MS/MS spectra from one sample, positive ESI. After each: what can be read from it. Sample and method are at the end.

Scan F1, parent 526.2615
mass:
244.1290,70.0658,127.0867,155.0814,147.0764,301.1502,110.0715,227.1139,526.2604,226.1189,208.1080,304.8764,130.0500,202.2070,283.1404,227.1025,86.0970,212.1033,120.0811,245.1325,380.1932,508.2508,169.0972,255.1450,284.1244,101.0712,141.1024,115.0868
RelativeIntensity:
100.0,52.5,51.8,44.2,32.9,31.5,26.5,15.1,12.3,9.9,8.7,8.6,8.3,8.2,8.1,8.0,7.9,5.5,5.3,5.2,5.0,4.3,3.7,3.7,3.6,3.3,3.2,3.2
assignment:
C10H18N3O4+,C4H8N+,C6H11N2O+,C7H11N2O2+,C5H11N2O3+,-,C5H8N3+,-,C22H36N7O8+ (precursor),C10H16N3O3+,C10H14N3O2+,-,C5H8NO3+,-,-,C10H15N2O4+,C5H12N+,C9H14N3O3+,C8H10N+,-,C17H26N5O5+ loss of C5H10N2O3,C22H34N7O7+ loss of H2O,-,-,-,-,-,-
Annotation?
C22H36N7O8+; most likely C22H35N7O8 as [M+H]+. No structure assigned. tR 5.0 min. Energy setting: 35.

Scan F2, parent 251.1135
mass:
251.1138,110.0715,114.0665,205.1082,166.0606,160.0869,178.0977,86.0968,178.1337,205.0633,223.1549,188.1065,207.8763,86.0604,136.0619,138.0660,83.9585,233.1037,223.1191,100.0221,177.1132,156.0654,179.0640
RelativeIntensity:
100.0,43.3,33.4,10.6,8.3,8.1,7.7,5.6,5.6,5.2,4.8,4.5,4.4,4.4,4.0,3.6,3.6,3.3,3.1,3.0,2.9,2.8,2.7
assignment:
C11H15N4O3+ (precursor),C5H8N3+ loss of C6H7NO3,C4H8N3O+ loss of C7H7NO2,C10H13N4O+ loss of CH2O2,C7H8N3O2+ loss of C4H7NO,C9H10N3+ loss of C2H5NO3,C9H12N3O+ loss of C2H3NO2,C5H12N+ loss of C6H3N3O3,-,-,-,C10H12N4+•,-,C4H8NO+ loss of C7H7N3O2,-,C6H8N3O+ loss of C5H7NO2,-,C11H13N4O2+ loss of H2O,C10H15N4O2+ loss of CO,-,-,C7H10NO3+ loss of C4H5N3,-
What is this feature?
Composition C11H15N4O3+; not identified further. tR 5.1 min. Energy setting: 35.
Possible structures for C11H16N4O4 [M+H-H2O]+ (probability): Hydroxyprolyl-Histidine, O=C(O)C(Cc1cnc[nH]1)NC(=O)C1CC(O)CN1: 21% | other: 79%

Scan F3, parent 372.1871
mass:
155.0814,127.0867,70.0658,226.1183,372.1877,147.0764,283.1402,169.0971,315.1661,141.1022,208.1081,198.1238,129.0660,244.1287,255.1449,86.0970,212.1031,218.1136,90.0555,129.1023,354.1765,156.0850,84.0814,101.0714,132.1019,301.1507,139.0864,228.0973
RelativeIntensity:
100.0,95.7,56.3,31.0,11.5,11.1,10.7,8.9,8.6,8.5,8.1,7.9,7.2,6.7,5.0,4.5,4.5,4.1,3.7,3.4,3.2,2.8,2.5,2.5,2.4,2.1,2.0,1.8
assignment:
C7H11N2O2+,C6H11N2O+,C4H8N+,C10H16N3O3+ loss of C5H10N2O3,C15H26N5O6+ (precursor),C5H11N2O3+,C12H19N4O4+ loss of C3H7NO2,C8H13N2O2+,C13H23N4O5+ loss of C2H3NO,C7H13N2O+,C10H14N3O2+ loss of C5H12N2O4,C9H16N3O2+ loss of C6H10N2O4,C5H9N2O2+,-,C11H19N4O3+ loss of C4H7NO3,C5H12N+,C9H14N3O3+ loss of C6H12N2O3,C8H16N3O4+ loss of C7H10N2O2,-,-,-,-,-,-,-,-,-,-
Annotation?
C15H26N5O6+; most likely C15H25N5O6 as [M+H]+. No structure assigned. tR 5.1 min. Energy setting: 35.
Possible structures for C15H25N5O6 [M+H]+ (probability): CC(NC(=O)CNC(=O)C(C)NC(=O)C1CCCN1C(=O)CN)C(=O)O: 47% | other: 53%

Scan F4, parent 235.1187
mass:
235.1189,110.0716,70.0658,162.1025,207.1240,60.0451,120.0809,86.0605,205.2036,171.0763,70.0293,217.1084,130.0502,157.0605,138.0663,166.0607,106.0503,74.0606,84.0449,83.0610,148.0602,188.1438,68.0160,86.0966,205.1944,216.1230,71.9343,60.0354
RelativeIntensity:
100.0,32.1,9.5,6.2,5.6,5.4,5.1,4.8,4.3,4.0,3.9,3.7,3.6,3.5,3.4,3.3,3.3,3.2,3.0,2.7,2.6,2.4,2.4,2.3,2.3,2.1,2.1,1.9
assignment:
C11H15N4O2+ (precursor),C5H8N3+ loss of C6H7NO2,C4H8N+ loss of C7H7N3O2,C9H12N3+ loss of C2H3NO2,C10H15N4O+ loss of CO,C2H6NO+ loss of C9H9N3O,C8H10N+ loss of C3H5N3O2,C4H8NO+ loss of C7H7N3O,-,-,C3H4NO+ loss of C8H11N3O,C11H13N4O+ loss of H2O,-,-,C6H8N3O+ loss of C5H7NO,C7H8N3O2+ loss of C4H7N,-,C3H8NO+ loss of C8H7N3O,C4H6NO+ loss of C7H9N3O,C4H7N2+ loss of C7H8N2O2,-,-,-,C5H12N+ loss of C6H3N3O2,-,-,-,-
What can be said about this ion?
Composition C11H15N4O2+; not identified further. tR 5.1 min. Energy setting: 35.

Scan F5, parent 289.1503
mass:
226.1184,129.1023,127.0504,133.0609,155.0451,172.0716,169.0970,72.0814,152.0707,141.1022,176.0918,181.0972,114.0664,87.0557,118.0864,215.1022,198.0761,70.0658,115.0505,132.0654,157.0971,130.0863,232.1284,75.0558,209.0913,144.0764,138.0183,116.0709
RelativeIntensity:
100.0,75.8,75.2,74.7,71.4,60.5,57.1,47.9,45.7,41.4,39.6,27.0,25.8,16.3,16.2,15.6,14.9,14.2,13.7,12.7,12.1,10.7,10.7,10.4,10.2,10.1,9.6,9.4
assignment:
C10H16N3O3+ loss of CH5NO2,C6H13N2O+ loss of C5H8N2O4,C5H7N2O2+ loss of C6H14N2O3,C4H9N2O3+ loss of C7H12N2O2,C6H7N2O3+ loss of C5H14N2O2,C6H10N3O3+ loss of C5H11NO2,C8H13N2O2+ loss of C3H8N2O3,C4H10N+,C8H10NO2+ loss of C3H11N3O3,C7H13N2O+ loss of C4H8N2O4,C7H14NO4+ loss of C4H7N3O,C9H13N2O2+ loss of C2H8N2O3,C4H8N3O+ loss of C7H13NO4,C3H7N2O+,C5H12NO2+ loss of C6H9N3O3,C9H15N2O4+ loss of C2H6N2O,C9H12NO4+ loss of C2H9N3O,C4H8N+,C4H7N2O2+ loss of C7H14N2O3,C5H10NO3+ loss of C6H11N3O2,C7H13N2O2+ loss of C4H8N2O3,C6H12NO2+ loss of C5H9N3O3,-,C2H7N2O+,-,C5H10N3O2+ loss of C6H11NO3,C6H4NO3+ loss of C5H17N3O2,C5H10NO2+ loss of C6H11N3O3
What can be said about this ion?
C11H21N4O5+; most likely C11H20N4O5 as [M+H]+. No structure assigned. tR 5.1 min. Energy setting: 35.
Possible structures for C11H20N4O5 [M+H]+ (probability): Gly-Asn-Val, CC(C)C(NC(=O)C(CC(N)=O)NC(=O)CN)C(=O)O: 49% | other: 51%

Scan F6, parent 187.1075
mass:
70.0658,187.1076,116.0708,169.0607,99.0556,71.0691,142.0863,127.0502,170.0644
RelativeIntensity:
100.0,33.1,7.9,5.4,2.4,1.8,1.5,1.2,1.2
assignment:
C4H8N+ loss of C4H7NO3,C8H15N2O3+ (precursor),C5H10NO2+ loss of C3H5NO,-,-,-,-,-,-
Best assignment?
Composition C8H15N2O3+; not identified further. Possibly formed in the source. tR 5.1 min. Energy setting: 35.

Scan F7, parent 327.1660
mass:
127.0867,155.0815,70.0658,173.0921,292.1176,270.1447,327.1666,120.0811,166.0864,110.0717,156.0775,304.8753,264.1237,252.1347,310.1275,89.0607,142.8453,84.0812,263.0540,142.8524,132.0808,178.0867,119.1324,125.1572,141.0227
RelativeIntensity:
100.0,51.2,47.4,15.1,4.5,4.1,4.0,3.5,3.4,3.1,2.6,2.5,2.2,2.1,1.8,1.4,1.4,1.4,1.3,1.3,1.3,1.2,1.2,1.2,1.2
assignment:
C6H11N2O+,C7H11N2O2+ loss of C7H12N2O3,C4H8N+,C7H13N2O3+ loss of C7H10N2O2,-,C12H20N3O4+ loss of C2H3NO,C14H23N4O5+ (precursor),-,-,-,-,-,-,-,-,-,-,-,-,-,-,-,-,-,-
Identity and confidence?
C14H23N4O5+; most likely C14H22N4O5 as [M+H]+. No structure assigned. tR 5.2 min. Energy setting: 35.
Possible structures for C14H22N4O5 [M+H]+ (probability): NCC(=O)N1CCCC1C(=O)N1CCCC1C(=O)NCC(=O)O (in silico): 15% | other: 85%

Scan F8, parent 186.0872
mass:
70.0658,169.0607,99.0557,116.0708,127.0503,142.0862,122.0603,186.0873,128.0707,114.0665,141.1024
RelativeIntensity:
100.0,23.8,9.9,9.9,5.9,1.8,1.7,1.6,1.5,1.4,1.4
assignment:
C4H8N+ loss of C3H4N2O3,C7H9N2O3+ loss of NH3,C4H7N2O+ loss of C3H5NO2,C5H10NO2+ loss of C2H2N2O,C5H7N2O2+ loss of C2H5NO,-,-,C7H12N3O3+ (precursor),-,-,-
What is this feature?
Composition C7H12N3O3+; not identified further. tR 5.2 min. Energy setting: 35.

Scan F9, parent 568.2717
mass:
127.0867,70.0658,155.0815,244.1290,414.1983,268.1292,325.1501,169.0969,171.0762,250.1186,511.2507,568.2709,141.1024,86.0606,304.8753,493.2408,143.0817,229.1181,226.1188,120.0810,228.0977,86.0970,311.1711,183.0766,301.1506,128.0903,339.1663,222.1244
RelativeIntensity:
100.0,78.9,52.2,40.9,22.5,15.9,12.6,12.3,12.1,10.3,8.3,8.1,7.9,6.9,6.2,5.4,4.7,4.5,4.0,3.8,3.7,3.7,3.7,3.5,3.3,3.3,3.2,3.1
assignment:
C6H11N2O+,C4H8N+,C7H11N2O2+,C10H18N3O4+,C17H28N5O7+ loss of C7H10N2O2,C12H18N3O4+,C13H25O9+,C8H13N2O2+,C7H11N2O3+,C12H16N3O3+,C22H35N6O8+ loss of C2H3NO,C24H38N7O9+ (precursor),C7H13N2O+,C4H8NO+,-,C22H33N6O7+ loss of C2H5NO2,C6H11N2O2+,C10H17N2O4+,-,-,-,-,-,-,-,-,-,-
What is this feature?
C24H38N7O9+; most likely C24H37N7O9 as [M+H]+. No structure assigned. tR 5.2 min. Energy setting: 35.

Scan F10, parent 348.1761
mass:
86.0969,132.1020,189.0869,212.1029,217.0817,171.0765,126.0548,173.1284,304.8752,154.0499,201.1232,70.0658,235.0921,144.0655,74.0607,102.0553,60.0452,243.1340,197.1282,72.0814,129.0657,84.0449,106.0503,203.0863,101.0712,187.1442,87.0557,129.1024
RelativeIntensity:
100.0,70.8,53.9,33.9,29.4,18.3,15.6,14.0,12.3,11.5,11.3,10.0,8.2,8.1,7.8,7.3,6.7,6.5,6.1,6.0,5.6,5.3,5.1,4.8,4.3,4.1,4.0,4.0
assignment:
C5H12N+,C6H14NO2+,C7H13N2O4+ loss of C7H13NO3,C9H14N3O3+ loss of C5H12O4,C8H13N2O5+ loss of C6H13NO2,C7H11N2O3+ loss of C7H15NO4,C6H8NO2+,C8H17N2O2+ loss of C6H9NO5,-,C7H8NO3+ loss of C7H18N2O4,C9H17N2O3+ loss of C5H9NO4,C4H8N+,C8H15N2O6+ loss of C6H11NO,C6H10NO3+,C3H8NO+,C4H8NO2+,C2H6NO+,C11H19N2O4+ loss of C3H7NO3,C10H17N2O2+ loss of C4H9NO5,C4H10N+,C5H9N2O2+,C4H6NO+,C3H8NO3+,-,C4H9N2O+,C9H19N2O2+ loss of C5H7NO5,-,-
What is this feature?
C14H26N3O7+; most likely C14H25N3O7 as [M+H]+. No structure assigned. tR 5.2 min. Energy setting: 35.

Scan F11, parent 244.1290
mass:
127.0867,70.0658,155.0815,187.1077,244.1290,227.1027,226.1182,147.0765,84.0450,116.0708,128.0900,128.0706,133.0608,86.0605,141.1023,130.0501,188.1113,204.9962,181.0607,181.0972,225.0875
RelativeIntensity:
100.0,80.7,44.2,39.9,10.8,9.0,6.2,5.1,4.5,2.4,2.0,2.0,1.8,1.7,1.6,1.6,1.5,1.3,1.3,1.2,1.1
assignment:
C6H11N2O+ loss of C4H7NO3,C4H8N+ loss of C6H10N2O4,C7H11N2O2+ loss of C3H7NO2,C8H15N2O3+ loss of C2H3NO,C10H18N3O4+ (precursor),C10H15N2O4+ loss of NH3,C10H16N3O3+ loss of H2O,C5H11N2O3+ loss of C5H7NO,C4H6NO+ loss of C6H12N2O3,-,-,-,-,-,-,-,-,-,-,-,-
Annotation?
Composition C10H18N3O4+; not identified further. Possibly formed in the source. tR 5.3 min. Energy setting: 35.

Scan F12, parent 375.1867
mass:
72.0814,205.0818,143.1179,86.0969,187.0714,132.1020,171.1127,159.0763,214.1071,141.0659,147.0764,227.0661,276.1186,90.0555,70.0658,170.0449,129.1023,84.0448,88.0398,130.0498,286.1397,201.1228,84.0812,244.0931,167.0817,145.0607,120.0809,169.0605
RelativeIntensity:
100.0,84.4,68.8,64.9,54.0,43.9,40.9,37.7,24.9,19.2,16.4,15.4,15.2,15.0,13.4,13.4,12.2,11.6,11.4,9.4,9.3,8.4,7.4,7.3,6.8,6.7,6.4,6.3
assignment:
C4H10N+,C7H13N2O5+ loss of C8H14N2O2,C7H15N2O+,C5H12N+,C7H11N2O4+ loss of C8H16N2O3,C6H14NO2+,C8H15N2O2+,C6H11N2O3+,C10H16NO4+ loss of C5H11N3O3,C6H9N2O2+,C5H11N2O3+,C9H11N2O5+ loss of C6H16N2O2,-,C3H8NO2+,C4H8N+,C7H8NO4+,C6H13N2O+,C4H6NO+,C3H6NO2+,C5H8NO3+,C12H20N3O5+ loss of C3H7NO2,-,C5H10N+,C9H14N3O5+ loss of C6H13NO2,C8H11N2O2+,C5H9N2O3+,C8H10N+,C7H9N2O3+
Which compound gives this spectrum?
C15H27N4O7+; most likely C15H26N4O7 as [M+H]+. No structure assigned. tR 5.3 min. Energy setting: 35.

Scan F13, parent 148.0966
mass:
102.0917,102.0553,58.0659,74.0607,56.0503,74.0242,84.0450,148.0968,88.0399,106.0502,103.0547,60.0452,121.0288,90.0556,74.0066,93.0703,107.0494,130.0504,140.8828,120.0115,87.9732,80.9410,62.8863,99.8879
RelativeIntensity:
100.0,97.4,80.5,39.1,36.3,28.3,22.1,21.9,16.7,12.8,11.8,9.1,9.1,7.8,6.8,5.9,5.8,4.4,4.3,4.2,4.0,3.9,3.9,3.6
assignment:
C5H12NO+ loss of CH2O2,C4H8NO2+ loss of C2H6O,C3H8N+ loss of C3H6O3,C3H8NO+ loss of C3H6O2,C3H6N+ loss of C3H8O3,C2H4NO2+ loss of C4H10O,C4H6NO+ loss of C2H8O2,C6H14NO3+ (precursor),C3H6NO2+ loss of C3H8O,C3H8NO3+ loss of C3H6,-,C2H6NO+ loss of C4H8O2,-,C3H8NO2+ loss of C3H6O,-,-,-,-,-,-,-,-,-,-
Best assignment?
Composition C6H14NO3+; not identified further. tR 5.3 min. Energy setting: 35.

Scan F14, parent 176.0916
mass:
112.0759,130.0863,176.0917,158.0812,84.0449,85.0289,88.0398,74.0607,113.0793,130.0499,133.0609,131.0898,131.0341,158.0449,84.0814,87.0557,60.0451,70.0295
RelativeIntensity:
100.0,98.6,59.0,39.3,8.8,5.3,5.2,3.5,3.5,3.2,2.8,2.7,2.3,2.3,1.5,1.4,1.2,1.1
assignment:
C6H10NO+ loss of CH2O2 + H2O,C6H12NO2+ loss of CH2O2,C7H14NO4+ (precursor),C7H12NO3+ loss of H2O,C4H6NO+ loss of C3H8O3,C4H5O2+ loss of C3H9NO2,-,-,-,C5H8NO3+ loss of C2H6O,-,-,C5H7O4+ loss of C2H7N,-,C5H10N+ loss of C2H4O4,-,-,-
What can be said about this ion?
[M+H]+ of C7H13NO4; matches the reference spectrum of CCNC(CCC(=O)O)C(=O)O. Regioisomers cannot be ruled out by MS2. tR 5.3 min. Energy setting: 35.

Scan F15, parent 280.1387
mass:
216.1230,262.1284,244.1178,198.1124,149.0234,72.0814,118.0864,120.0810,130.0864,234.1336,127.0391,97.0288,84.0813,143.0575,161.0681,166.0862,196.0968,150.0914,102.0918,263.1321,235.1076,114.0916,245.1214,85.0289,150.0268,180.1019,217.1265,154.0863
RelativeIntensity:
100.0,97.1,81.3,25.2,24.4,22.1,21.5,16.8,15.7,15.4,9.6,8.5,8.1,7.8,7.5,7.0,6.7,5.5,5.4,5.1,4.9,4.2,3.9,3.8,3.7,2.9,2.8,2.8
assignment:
C10H18NO4+ loss of CH2O2 + H2O,C11H20NO6+ loss of H2O,C11H18NO5+ loss of 2 H2O,C10H16NO3+ loss of CH6O4,-,C4H10N+,C5H12NO2+ loss of C6H10O5,-,C6H12NO2+ loss of C5H10O5,C10H20NO5+ loss of CH2O2,-,C5H5O2+ loss of C6H17NO5,C5H10N+ loss of C6H12O7,-,-,-,C10H14NO3+ loss of CH8O4,C9H12NO+ loss of C2H10O6,C5H12NO+ loss of C6H10O6,-,-,C6H12NO+ loss of C5H10O6,-,C4H5O2+ loss of C7H17NO5,-,-,-,C8H12NO2+ loss of C3H10O5
Which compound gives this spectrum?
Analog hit: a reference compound | CC(C)(C)C(N)C(=O)OCC(=O)C(O)C(O)C(O)CO | [M+H]+ | delta -14.0157 | -CH2. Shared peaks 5, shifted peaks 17. That gives C11H21NO7 ([M+H]+). The link is tentative. tR 5.3 min. Energy setting: 35.

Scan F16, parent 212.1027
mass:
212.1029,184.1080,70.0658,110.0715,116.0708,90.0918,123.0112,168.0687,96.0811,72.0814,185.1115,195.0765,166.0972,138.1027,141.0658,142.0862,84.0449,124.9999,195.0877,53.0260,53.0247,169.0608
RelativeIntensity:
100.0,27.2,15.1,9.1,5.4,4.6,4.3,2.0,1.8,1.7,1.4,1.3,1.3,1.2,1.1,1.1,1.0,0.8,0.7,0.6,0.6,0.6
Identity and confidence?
Not annotated. tR 5.3 min. Energy setting: 35.

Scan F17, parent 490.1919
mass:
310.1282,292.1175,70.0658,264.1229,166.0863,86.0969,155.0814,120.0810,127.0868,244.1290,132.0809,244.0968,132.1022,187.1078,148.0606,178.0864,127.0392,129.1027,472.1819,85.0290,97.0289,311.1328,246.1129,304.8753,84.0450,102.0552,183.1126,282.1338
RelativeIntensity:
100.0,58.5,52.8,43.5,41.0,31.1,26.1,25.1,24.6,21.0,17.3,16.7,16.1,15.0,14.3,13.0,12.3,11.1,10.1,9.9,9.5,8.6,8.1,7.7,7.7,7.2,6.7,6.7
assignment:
C15H20NO6+ loss of C6H12O6,-,C4H8N+,C14H18NO4+,C9H12NO2+,C5H12N+,-,C8H10N+,-,-,C9H10N+,C14H14NO3+,C6H14NO2+,-,C5H10NO4+,C10H12NO2+,C6H7O3+,-,C21H30NO11+ loss of H2O,C4H5O2+,C5H5O2+,-,C14H16NO3+,-,C4H6NO+,C4H8NO2+,-,C14H20NO5+
Identity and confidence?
C21H32NO12+; most likely C21H31NO12 as [M+H]+. No structure assigned. tR 5.4 min. Energy setting: 35.
Possible structures for C21H31NO12 [M+H]+ (probability): O=C(O)C(Cc1ccccc1)NCC1(O)OCC(O)C(OC2OC(CO)C(O)C(O)C2O)C1O: 19% | O=C(O)C(Cc1ccccc1)NCC1(O)OC(CO)C(OC2OC(CO)C(O)C(O)C2O)C1O (in silico): 5% | other: 76%

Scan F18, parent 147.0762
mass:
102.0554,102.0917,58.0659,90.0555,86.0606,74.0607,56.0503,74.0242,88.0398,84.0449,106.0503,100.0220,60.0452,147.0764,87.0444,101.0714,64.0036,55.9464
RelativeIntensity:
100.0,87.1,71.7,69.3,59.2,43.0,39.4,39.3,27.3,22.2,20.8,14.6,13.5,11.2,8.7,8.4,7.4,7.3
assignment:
C4H8NO2+ loss of CH3NO,-,C3H8N+ loss of C2H3NO3,C3H8NO2+ loss of C2H3NO,C4H8NO+ loss of CH3NO2,C3H8NO+ loss of C2H3NO2,C3H6N+ loss of C2H5NO3,C2H4NO2+ loss of C3H7NO,C3H6NO2+ loss of C2H5NO,C4H6NO+ loss of CH5NO2,C3H8NO3+ loss of C2H3N,-,C2H6NO+ loss of C3H5NO2,C5H11N2O3+ (precursor),C4H7O2+ loss of CH4N2O,C4H9N2O+ loss of CH2O2,-,-
Best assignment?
Composition C5H11N2O3+; not identified further. Possibly formed in the source. tR 5.4 min. Energy setting: 35.

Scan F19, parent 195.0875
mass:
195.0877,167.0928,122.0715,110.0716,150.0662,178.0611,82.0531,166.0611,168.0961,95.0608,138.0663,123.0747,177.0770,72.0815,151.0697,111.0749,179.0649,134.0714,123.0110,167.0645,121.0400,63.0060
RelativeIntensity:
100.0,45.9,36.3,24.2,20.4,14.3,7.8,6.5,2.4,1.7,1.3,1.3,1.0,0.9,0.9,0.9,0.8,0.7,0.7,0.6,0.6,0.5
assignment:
C8H11N4O2+ (precursor),C7H11N4O+ loss of CO,C6H8N3+ loss of C2H3NO2,C5H8N3+ loss of C3H3NO2,C7H8N3O+ loss of CH3NO,C8H8N3O2+ loss of NH3,-,C7H8N3O2+ loss of CH3N,-,-,-,-,-,-,-,-,-,-,-,-,-,-
Best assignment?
Composition C8H11N4O2+; not identified further. Class: Carboxylic acids and derivatives. tR 5.4 min. Energy setting: 35.

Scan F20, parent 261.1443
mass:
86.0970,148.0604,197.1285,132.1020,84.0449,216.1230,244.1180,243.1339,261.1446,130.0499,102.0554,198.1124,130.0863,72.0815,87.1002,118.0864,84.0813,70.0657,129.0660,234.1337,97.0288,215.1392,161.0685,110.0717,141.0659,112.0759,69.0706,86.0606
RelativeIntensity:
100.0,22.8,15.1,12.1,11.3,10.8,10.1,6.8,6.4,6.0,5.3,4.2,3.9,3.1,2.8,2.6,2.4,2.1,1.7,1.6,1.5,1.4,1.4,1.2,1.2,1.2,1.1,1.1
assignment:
C5H12N+ loss of C6H9NO5,C5H10NO4+ loss of C6H11NO,-,-,C4H6NO+ loss of C7H15NO4,-,-,C11H19N2O4+ loss of H2O,C11H21N2O5+ (precursor),C5H8NO3+ loss of C6H13NO2,C4H8NO2+ loss of C7H13NO3,-,C6H12NO2+ loss of C5H9NO3,C4H10N+ loss of C7H11NO5,-,C5H12NO2+ loss of C6H9NO3,C5H10N+ loss of C6H11NO5,C4H8N+ loss of C7H13NO5,-,-,-,C10H19N2O3+ loss of CH2O2,-,-,-,-,C5H9+ loss of C6H12N2O5,-
Annotation?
C11H20N2O5, [M+H]+: Leu-Glu or an isomer (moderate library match). CC(C)CC(N)C(=O)NC(CCC(=O)O)C(=O)O The spectrum does not separate it from Isoleucylglutamate (CCC(C)C(N)C(=O)NC(CCC(=O)O)C(=O)O). tR 5.4 min. Energy setting: 35.

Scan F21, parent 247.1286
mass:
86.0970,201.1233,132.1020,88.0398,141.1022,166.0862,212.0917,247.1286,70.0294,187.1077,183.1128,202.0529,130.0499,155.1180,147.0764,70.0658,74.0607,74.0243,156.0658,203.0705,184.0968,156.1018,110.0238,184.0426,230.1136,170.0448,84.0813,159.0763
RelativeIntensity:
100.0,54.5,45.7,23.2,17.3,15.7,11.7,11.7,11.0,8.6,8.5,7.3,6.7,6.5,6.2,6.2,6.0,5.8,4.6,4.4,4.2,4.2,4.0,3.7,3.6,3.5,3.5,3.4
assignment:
C5H12N+ loss of C5H7NO5,C9H17N2O3+ loss of CH2O2,C6H14NO2+ loss of C4H5NO3,C3H6NO2+ loss of C7H13NO3,C7H13N2O+ loss of C3H6O4,C9H12NO2+ loss of CH7NO3,C10H14NO4+ loss of H2O + NH3,C10H19N2O5+ (precursor),C3H4NO+ loss of C7H15NO4,C8H15N2O3+ loss of C2H4O2,C9H15N2O2+ loss of CH2O2 + H2O,-,C5H8NO3+ loss of C5H11NO2,C8H15N2O+ loss of C2H4O4,C5H11N2O3+ loss of C5H8O2,C4H8N+ loss of C6H11NO5,C3H8NO+ loss of C7H11NO4,C2H4NO2+ loss of C8H15NO3,C7H10NO3+ loss of C3H9NO2,-,C9H14NO3+ loss of CH5NO2,C8H14NO2+ loss of C2H5NO3,-,-,-,-,-,-
What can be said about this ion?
C10H19N2O5+; most likely C10H18N2O5 as [M+H]+. No structure assigned. tR 5.4 min. Energy setting: 35.
Possible structures for C10H18N2O5 [M+H]+ (probability): beta-Aspartylleucine, CC(C)CC(NC(=O)CC(N)C(=O)O)C(=O)O: 43% | Asp-Ile, CCC(C)C(NC(=O)C(N)CC(=O)O)C(=O)O: 3% | other: 54%

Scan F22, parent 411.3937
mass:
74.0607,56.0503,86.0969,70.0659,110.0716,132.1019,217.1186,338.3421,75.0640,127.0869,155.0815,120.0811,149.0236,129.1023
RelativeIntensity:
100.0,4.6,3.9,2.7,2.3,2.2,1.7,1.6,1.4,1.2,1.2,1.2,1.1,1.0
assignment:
C3H8NO+,C3H6N+,-,-,-,-,-,-,-,-,-,-,-,-
Identity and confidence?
Formula only (level 4): C25H50N2O2, [M+H]+. tR 5.4 min. Energy setting: 35.

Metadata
Sample origin: Bacteroides fragilis
Mass spectrometer: Thermo Q-Exactive HF
Time: 24 h
Method: HILIC-HRMS
Treatment: 13C-labelled inulin tracer
Strain: ATCC 25285
Material: microbial cells
Study: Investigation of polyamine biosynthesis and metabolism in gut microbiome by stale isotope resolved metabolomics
